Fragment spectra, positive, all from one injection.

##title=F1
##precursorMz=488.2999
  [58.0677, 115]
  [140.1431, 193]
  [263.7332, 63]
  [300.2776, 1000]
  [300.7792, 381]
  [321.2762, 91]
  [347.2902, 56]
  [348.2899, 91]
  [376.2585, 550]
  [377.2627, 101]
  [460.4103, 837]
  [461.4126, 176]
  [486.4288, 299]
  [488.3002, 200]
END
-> Not annotated. Retention time: 42 s.

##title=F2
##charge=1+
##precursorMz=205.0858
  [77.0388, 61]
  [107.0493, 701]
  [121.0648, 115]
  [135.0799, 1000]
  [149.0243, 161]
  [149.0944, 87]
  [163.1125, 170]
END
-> Composition C12H13O3+; not identified further. Retention time: 50 s.
Peak formulas, by exact mass: 77.0388 C6H5+ | 107.0493 C7H7O+ loss of C5H6O2 | 121.0648 C8H9O+ loss of C4H4O2 | 135.0799 C9H11O+ loss of C3H2O2 | 149.0243 C8H5O3+ loss of C4H8

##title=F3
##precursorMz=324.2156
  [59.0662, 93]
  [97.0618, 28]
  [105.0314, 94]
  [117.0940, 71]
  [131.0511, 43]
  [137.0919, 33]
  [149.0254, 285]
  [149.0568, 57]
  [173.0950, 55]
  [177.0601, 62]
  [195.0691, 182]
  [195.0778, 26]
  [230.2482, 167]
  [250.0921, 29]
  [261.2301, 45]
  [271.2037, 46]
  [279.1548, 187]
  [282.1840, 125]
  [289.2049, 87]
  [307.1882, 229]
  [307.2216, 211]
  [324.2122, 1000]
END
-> Unknown. Retention time: 56 s.

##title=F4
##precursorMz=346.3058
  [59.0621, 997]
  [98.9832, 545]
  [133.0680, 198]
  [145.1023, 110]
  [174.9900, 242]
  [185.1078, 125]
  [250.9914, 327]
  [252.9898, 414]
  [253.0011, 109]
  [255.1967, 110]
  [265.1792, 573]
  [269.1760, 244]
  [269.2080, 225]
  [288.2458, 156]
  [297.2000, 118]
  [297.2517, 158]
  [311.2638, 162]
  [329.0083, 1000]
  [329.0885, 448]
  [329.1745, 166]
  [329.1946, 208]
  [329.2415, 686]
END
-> No annotation. Retention time: 59 s.

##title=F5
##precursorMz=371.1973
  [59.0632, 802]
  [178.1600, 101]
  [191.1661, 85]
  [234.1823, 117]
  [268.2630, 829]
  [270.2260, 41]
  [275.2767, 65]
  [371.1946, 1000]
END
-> No confident match or formula. Retention time: 62 s.

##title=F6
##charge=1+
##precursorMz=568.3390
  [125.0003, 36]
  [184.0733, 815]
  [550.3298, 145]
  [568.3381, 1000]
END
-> lysophosphatidylcholine; LPC 22:6; C30H50NO7P; [M+H]+. Double-bond position and branching are not determined. Retention time: 74 s.
Peak formulas, by exact mass: 125.0003 C2H6O4P+ | 184.0733 C5H15NO4P+ | 550.3298 C30H49NO6P+ loss of H2O | 568.3381 C30H51NO7P+ precursor

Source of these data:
Organism: Mus musculus
Material: dorsal root ganglia
Strain: C57BL/6
Time: 16 weeks of age
Treatment: high-fat diet plus streptozotocin
Study: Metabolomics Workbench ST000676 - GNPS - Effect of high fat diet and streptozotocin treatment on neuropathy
